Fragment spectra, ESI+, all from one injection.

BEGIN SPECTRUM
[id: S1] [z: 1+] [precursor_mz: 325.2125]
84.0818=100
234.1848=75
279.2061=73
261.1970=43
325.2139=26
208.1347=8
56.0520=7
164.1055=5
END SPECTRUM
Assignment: Best ion formula, uncertain: C17H29N2O4+. RT 20.8 min.
Fragment ions: 84.0818 C5H10N+ | 208.1347 C12H18NO2+ loss of C5H11NO2 | 234.1848 C15H24NO+ loss of C2H5NO3 | 261.1970 C16H25N2O+ loss of CH2O2 + H2O | 279.2061 C16H27N2O2+ loss of CH2O2 | 325.2139 C17H29N2O4+ (precursor)

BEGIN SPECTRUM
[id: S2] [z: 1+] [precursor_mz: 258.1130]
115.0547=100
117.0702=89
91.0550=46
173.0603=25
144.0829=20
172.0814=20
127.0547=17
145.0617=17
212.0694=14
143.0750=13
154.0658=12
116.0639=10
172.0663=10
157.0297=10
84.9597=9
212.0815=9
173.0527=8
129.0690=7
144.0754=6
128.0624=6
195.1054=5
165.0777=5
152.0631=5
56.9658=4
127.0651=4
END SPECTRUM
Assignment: Ion formula C15H16NO3+; adduct and structure open. RT 18.0 min.
Fragment ions: 91.0550 C7H7+ loss of C8H9NO3 | 115.0547 C9H7+ loss of C6H9NO3 | 117.0702 C9H9+ loss of C6H7NO3 | 127.0547 C10H7+ loss of C5H9NO3 | 129.0690 C10H9+ loss of C5H7NO3 | 154.0658 C11H8N+ loss of C4H8O3 | 173.0603 C11H9O2+ loss of C4H7NO

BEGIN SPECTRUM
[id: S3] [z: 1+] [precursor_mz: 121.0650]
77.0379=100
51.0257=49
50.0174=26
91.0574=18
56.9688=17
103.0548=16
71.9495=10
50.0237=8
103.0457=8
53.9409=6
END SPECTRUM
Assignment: Ion formula C8H9O+; adduct and structure open. May be an in-source fragment. RT 17.6 min.
Fragment ions: 77.0379 C6H5+ loss of C2H4O | 103.0548 C8H7+ loss of H2O

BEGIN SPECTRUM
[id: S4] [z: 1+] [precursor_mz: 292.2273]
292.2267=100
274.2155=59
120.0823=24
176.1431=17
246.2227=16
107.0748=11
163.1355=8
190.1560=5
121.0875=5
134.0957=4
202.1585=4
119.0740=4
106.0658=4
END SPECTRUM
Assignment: Ion C18H30NO2+, likely [M+H]+ of C18H29NO2; structure open. RT 17.7 min.
Fragment ions: 106.0658 C7H8N+ loss of C11H22O2 | 134.0957 C9H12N+ loss of C9H18O2 | 163.1355 C11H17N+• | 176.1431 C12H18N+ loss of C6H12O2 | 202.1585 C14H20N+ loss of C4H10O2 | 246.2227 C17H28N+ loss of CH2O2 | 274.2155 C18H28NO+ loss of H2O | 292.2267 C18H30NO2+ (precursor)

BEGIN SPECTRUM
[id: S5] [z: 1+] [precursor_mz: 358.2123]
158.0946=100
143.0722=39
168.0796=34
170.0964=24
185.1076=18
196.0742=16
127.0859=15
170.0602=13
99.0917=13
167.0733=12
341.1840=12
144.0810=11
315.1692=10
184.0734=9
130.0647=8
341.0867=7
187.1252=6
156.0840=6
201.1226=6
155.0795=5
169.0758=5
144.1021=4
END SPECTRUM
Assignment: Ion C20H28N3O3+, likely [M+H]+ of C20H27N3O3; structure open. RT 17.5 min.
Fragment ions: 99.0917 C5H11N2+ | 127.0859 C6H11N2O+ | 130.0647 C9H8N+ | 143.0722 C10H9N+• | 144.0810 C10H10N+ | 144.1021 C7H14NO2+ | 167.0733 C12H9N+• | 169.0758 C11H9N2+ loss of C9H19NO3 | 170.0602 C11H8NO+ loss of C9H20N2O2 | 170.0964 C12H12N+ loss of C8H16N2O3 | 185.1076 C12H13N2+ loss of C8H15NO3 | 201.1226 C9H17N2O3+ loss of C11H11N | 315.1692 C18H23N2O3+ loss of C2H5N
Ranked candidates for C20H27N3O3 [M+H]+: CCOC(=O)C(NC(=O)C1Cc2c([nH]c3ccccc23)C(C)N1)C(C)C (in silico) 0.13 | other 0.87

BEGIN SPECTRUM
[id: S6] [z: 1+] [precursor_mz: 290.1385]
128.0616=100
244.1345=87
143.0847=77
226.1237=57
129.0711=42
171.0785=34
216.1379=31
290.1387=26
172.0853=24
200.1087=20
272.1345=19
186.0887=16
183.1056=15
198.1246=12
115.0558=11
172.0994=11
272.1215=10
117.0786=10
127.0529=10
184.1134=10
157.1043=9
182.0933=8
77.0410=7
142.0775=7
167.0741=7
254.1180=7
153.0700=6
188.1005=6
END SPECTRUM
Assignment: Ion C16H20NO4+, likely [M+H]+ of C16H19NO4; structure open. RT 18.5 min.
Fragment ions: 128.0616 C10H8+• | 129.0711 C10H9+ loss of C6H11NO4 | 143.0847 C11H11+ loss of C5H9NO4 | 153.0700 C12H9+ loss of C4H11NO4 | 183.1056 C13H13N+• | 184.1134 C13H14N+ loss of C3H6O4 | 200.1087 C13H14NO+ loss of C3H6O3 | 216.1379 C14H18NO+ loss of C2H2O3 | 226.1237 C15H16NO+ loss of CH2O2 + H2O | 244.1345 C15H18NO2+ loss of CH2O2 | 254.1180 C16H16NO2+ loss of 2 H2O | 290.1387 C16H20NO4+ (precursor)

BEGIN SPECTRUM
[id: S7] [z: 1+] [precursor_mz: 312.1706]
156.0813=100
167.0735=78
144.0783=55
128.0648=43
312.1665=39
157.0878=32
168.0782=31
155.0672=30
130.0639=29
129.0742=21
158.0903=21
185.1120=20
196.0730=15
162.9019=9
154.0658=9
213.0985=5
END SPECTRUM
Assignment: Ion formula C18H22N3O2+; adduct and structure open. RT 18.6 min.
Fragment ions: 154.0658 C11H8N+ loss of C7H14N2O2 | 156.0813 C11H10N+ loss of C7H12N2O2 | 157.0878 C11H11N+• | 167.0735 C12H9N+•

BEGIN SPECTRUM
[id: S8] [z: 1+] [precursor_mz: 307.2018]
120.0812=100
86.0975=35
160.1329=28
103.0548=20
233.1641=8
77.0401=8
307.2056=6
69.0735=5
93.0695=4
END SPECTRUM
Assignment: Ion C17H27N2O3+, likely [M+H]+ of C17H26N2O3; structure open. Class: Carboxylic acids and derivatives. RT 16.6 min.
Fragment ions: 86.0975 C5H12N+ | 93.0695 C7H9+ | 103.0548 C8H7+ | 120.0812 C8H10N+ loss of C9H17NO3 | 160.1329 C8H18NO2+ loss of C9H9NO | 233.1641 C14H21N2O+ loss of C3H6O2 | 307.2056 C17H27N2O3+ (precursor)
Ranked candidates for C17H26N2O3 [M+H]+: CCOC(=O)C(CC(C)C)NC(=O)C(N)Cc1ccccc1 (in silico) 0.20 | other 0.80

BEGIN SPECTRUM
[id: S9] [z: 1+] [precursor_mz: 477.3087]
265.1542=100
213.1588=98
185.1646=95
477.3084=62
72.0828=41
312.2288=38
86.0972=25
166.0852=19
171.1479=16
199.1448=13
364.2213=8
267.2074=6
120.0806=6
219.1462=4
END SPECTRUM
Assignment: Ion C25H41N4O5+, likely [M+H]+ of C25H40N4O5; structure open. Class: Polypeptides. RT 19.6 min.
Fragment ions: 86.0972 C5H12N+ | 120.0806 C8H10N+ | 166.0852 C7H10N4O+• | 185.1646 C10H21N2O+ | 199.1448 C10H19N2O2+ | 213.1588 C11H21N2O2+ | 219.1462 C8H19N4O3+ | 265.1542 C14H21N2O3+ | 267.2074 C15H27N2O2+ | 312.2288 C16H30N3O3+ loss of C9H11NO2 | 364.2213 C19H30N3O4+ loss of C6H11NO | 477.3084 C25H41N4O5+ (precursor)
Ranked candidates for C25H40N4O5 [M+H]+: CC(C)CC(N)C(=O)NC(C(=O)NC(C(=O)NC(Cc1ccccc1)C(=O)O)C(C)C)C(C)C (in silico) 0.11 | CCC(C)C(N)C(=O)NC(C(=O)NC(C(=O)NC(Cc1ccccc1)C(=O)O)C(C)C)C(C)C (in silico) 0.07 | other 0.82

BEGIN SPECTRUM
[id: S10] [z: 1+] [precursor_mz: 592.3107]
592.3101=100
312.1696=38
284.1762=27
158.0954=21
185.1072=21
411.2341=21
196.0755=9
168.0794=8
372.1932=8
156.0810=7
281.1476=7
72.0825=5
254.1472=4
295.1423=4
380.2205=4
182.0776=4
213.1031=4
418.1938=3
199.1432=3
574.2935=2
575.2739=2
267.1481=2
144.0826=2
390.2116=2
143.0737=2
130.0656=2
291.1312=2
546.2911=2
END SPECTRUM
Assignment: Ion C32H42N5O6+, likely [M+H]+ of C32H41N5O6; structure open. Class: Polypeptides. RT 18.9 min.
Fragment ions: 130.0656 C9H8N+ | 156.0810 C11H10N+ | 168.0794 C9H12O3+• | 182.0776 C4H12N3O5+ | 185.1072 C12H13N2+ | 196.0755 C13H10NO+ | 213.1031 C13H13N2O+ | 254.1472 C7H20N5O5+ | 281.1476 C9H21N4O6+ | 284.1762 C17H22N3O+ | 291.1312 C10H19N4O6+ | 312.1696 C18H22N3O2+ | 372.1932 C20H26N3O4+ | 390.2116 C19H28N5O4+ | 411.2341 C29H31O2+ loss of C3H11N5O4 | 592.3101 C32H42N5O6+ (precursor)
Ranked candidates for C32H41N5O6 [M+H]+: CC1NC(C(=O)NC(C(=O)NC(C(=O)NC(Cc2ccc(O)cc2)C(=O)O)C(C)C)C(C)C)Cc2c1[nH]c1ccccc21 (in silico) 0.16 | other 0.84

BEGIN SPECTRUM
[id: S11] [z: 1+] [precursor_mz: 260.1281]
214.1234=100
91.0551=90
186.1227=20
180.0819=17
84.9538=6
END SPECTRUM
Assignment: Ion C15H18NO3+, likely [M+H]+ of C15H17NO3; structure open. RT 17.8 min.
Fragment ions: 91.0551 C7H7+ loss of C8H11NO3 | 180.0819 C13H10N+ loss of C2H8O3 | 214.1234 C14H16NO+ loss of CH2O2

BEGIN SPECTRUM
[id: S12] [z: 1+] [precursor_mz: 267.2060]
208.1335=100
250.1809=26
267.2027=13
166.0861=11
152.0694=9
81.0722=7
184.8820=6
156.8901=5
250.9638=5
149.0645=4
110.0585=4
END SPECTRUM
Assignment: Ion C15H27N2O2+, likely [M+H]+ of C15H26N2O2; structure open. RT 20.7 min.
Fragment ions: 166.0861 C9H12NO2+ loss of C6H15N | 208.1335 C12H18NO2+ loss of C3H9N | 250.1809 C15H24NO2+ loss of NH3

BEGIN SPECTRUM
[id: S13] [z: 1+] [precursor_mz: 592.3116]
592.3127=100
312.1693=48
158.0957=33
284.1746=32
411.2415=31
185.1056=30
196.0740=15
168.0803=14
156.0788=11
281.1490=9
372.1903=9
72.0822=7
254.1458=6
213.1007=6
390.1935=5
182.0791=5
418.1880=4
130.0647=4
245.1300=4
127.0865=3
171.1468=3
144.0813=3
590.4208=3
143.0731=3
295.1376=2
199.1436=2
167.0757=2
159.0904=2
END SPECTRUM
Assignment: Ion C32H42N5O6+, likely [M+H]+ of C32H41N5O6; structure open. Class: Polypeptides. RT 18.5 min.
Fragment ions: 127.0865 C6H11N2O+ | 130.0647 C9H8N+ | 144.0813 C10H10N+ | 158.0957 C11H12N+ | 168.0803 C12H10N+ | 199.1436 C10H19N2O2+ | 245.1300 C14H17N2O2+ | 254.1458 C7H20N5O5+ | 281.1490 C14H21N2O4+ | 284.1746 C17H22N3O+ | 418.1880 C23H24N5O3+ loss of C9H18O3 | 592.3127 C32H42N5O6+ (precursor)
Ranked candidates for C32H41N5O6 [M+H]+: CC1NC(C(=O)NC(C(=O)NC(C(=O)NC(Cc2ccc(O)cc2)C(=O)O)C(C)C)C(C)C)Cc2c1[nH]c1ccccc21 (in silico) 0.16 | other 0.84

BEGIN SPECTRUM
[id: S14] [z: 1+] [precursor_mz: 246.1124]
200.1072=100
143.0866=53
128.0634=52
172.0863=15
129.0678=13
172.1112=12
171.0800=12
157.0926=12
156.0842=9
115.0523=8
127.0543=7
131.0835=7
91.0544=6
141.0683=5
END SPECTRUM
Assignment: Ion formula C14H16NO3+; adduct and structure open. RT 16.7 min.
Fragment ions: 91.0544 C7H7+ loss of C7H9NO3 | 127.0543 C10H7+ loss of C4H9NO3 | 128.0634 C10H8+• | 143.0866 C11H11+ loss of C3H5NO3 | 171.0800 C12H11O+ loss of C2H5NO2 | 172.1112 C12H14N+ loss of C2H2O3 | 200.1072 C13H14NO+ loss of CH2O2

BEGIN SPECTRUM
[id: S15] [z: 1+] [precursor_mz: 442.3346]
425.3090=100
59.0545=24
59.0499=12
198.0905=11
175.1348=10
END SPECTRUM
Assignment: Ion formula C25H48NO3S+; adduct and structure open. RT 19.3 min.
Fragment ions: 59.0499 C3H7O+ | 175.1348 C12H17N+• | 425.3090 C25H45O3S+ loss of NH3
Ranked candidates for C25H44O3S [M+NH4]+: octadecyl 4-methylbenzenesulfonate, CCCCCCCCCCCCCCCCCCOS(=O)(=O)c1ccc(C)cc1 0.28 | 2-nonadecylbenzenesulfonic acid, CCCCCCCCCCCCCCCCCCCc1ccccc1S(=O)(=O)O 0.04 | other 0.68

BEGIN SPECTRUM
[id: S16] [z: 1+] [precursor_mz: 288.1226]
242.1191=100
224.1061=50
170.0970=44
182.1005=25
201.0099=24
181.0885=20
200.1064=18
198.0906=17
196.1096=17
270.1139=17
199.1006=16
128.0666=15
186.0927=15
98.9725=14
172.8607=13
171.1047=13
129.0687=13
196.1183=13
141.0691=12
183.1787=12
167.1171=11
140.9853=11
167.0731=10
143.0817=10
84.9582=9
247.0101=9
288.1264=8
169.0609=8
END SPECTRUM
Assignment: Ion C16H18NO4+, likely [M+H]+ of C16H17NO4; structure open. RT 20.2 min.
Fragment ions: 141.0691 C11H9+ loss of C5H9NO4 | 167.0731 C12H9N+• | 170.0970 C12H12N+ loss of C4H6O4 | 171.1047 C12H13N+• | 181.0885 C13H11N+• | 186.0927 C12H12NO+ loss of C4H6O3 | 198.0906 C13H12NO+ loss of C3H6O3 | 199.1006 C13H13NO+• | 200.1064 C13H14NO+ loss of C3H4O3 | 224.1061 C15H14NO+ loss of CH2O2 + H2O | 242.1191 C15H16NO2+ loss of CH2O2 | 270.1139 C16H16NO3+ loss of H2O | 288.1264 C16H18NO4+ (precursor)
Ranked candidates for C16H17NO4 [M+H]+: Cc1ccc(-c2ccc(CCC(=O)O)n2CC(=O)O)cc1 0.20 | other 0.80

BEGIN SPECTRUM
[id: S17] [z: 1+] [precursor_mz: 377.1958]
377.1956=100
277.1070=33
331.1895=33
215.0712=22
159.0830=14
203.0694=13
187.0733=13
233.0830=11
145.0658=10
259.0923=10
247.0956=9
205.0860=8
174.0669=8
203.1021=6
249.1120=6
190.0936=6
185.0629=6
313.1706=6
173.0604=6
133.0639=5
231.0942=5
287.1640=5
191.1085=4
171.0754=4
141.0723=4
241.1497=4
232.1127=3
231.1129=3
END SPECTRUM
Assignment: Ion C21H29O6+, likely [M+H]+ of C21H28O6; structure open. RT 18.8 min.
Fragment ions: 133.0639 C9H9O+ | 145.0658 C10H9O+ | 173.0604 C11H9O2+ | 174.0669 C11H10O2+• | 203.0694 C12H11O3+ loss of C9H18O3 | 205.0860 C12H13O3+ loss of C9H16O3 | 215.0712 C13H11O3+ loss of C8H18O3 | 247.0956 C14H15O4+ loss of C7H14O2 | 249.1120 C14H17O4+ loss of C7H12O2 | 277.1070 C15H17O5+ loss of C6H12O | 287.1640 C18H23O3+ loss of C3H6O3 | 331.1895 C20H27O4+ loss of CH2O2 | 377.1956 C21H29O6+ (precursor)

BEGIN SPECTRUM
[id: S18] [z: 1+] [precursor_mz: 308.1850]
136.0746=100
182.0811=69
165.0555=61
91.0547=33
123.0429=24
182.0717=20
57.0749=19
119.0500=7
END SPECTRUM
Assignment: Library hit: Tyr-C8:0; C17H25NO4; [M+H]+; c1cc(CC(NC(=O)CCCCCCC)C(=O)O)ccc1O. A positional isomer or stereoisomer could give the same spectrum. (Organic acids and derivatives > Carboxylic acids and derivatives). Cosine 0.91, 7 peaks. RT 20.9 min.
Fragment ions: 91.0547 C7H7+ benzyl/tropylium | 119.0500 C8H7O+ loss of C9H19NO3 | 165.0555 C9H9O3+ loss of C8H17NO | 182.0811 C9H12NO3+ loss of C8H14O

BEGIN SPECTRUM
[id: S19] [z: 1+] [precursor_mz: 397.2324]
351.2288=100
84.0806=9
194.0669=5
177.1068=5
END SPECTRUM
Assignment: Formula only (level 4): C20H32N2O6, [M+H]+. RT 18.0 min.
Fragment ions: 84.0806 C5H10N+ | 194.0669 C6H12NO6+ | 351.2288 C19H31N2O4+ loss of CH2O2

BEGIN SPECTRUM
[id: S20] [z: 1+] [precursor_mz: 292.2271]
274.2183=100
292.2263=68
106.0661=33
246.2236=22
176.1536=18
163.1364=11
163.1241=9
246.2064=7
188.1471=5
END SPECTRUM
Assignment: Ion C18H30NO2+, likely [M+H]+ of C18H29NO2; structure open. RT 19.3 min.
Fragment ions: 106.0661 C7H8N+ loss of C11H22O2 | 163.1364 C11H17N+• | 246.2236 C17H28N+ loss of CH2O2 | 274.2183 C18H28NO+ loss of H2O | 292.2263 C18H30NO2+ (precursor)

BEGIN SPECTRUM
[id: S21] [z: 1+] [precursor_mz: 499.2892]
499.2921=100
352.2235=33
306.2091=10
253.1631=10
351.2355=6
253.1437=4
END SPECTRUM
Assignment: Ion C25H40N4NaO5+, likely [M+Na]+ of C25H40N4O5; structure open. Class: Polypeptides. Another ion of the same compound would help confirm this. RT 19.6 min.
Fragment ions: 253.1631 C10H22N4NaO2+ | 306.2091 C18H28NO3+ loss of C7H12N3NaO2 | 351.2355 C16H32N4NaO3+ loss of C9H8O2 | 499.2921 C25H40N4NaO5+ (precursor)

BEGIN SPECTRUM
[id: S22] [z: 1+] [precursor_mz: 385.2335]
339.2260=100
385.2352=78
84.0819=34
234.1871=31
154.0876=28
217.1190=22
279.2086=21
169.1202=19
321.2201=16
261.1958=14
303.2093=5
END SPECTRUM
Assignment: Level 4: C19H32N2O6 | [M+H]+. RT 17.9 min.
Fragment ions: 84.0819 C5H10N+ | 154.0876 C8H12NO2+ | 217.1190 C9H17N2O4+ loss of C10H16O2 | 234.1871 C15H24NO+ loss of C4H9NO5 | 261.1958 C16H25N2O+ loss of C3H8O5 | 279.2086 C16H27N2O2+ loss of C3H6O4 | 303.2093 C18H27N2O2+ loss of CH6O4 | 321.2201 C18H29N2O3+ loss of CH2O2 + H2O | 339.2260 C18H31N2O4+ loss of CH2O2 | 385.2352 C19H33N2O6+ (precursor)

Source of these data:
Source given for the study: vinegar
Mass spectrometer: Agilent 5977B,  TripleTOF5600
Sample metadata: material: commercial vinegar
Data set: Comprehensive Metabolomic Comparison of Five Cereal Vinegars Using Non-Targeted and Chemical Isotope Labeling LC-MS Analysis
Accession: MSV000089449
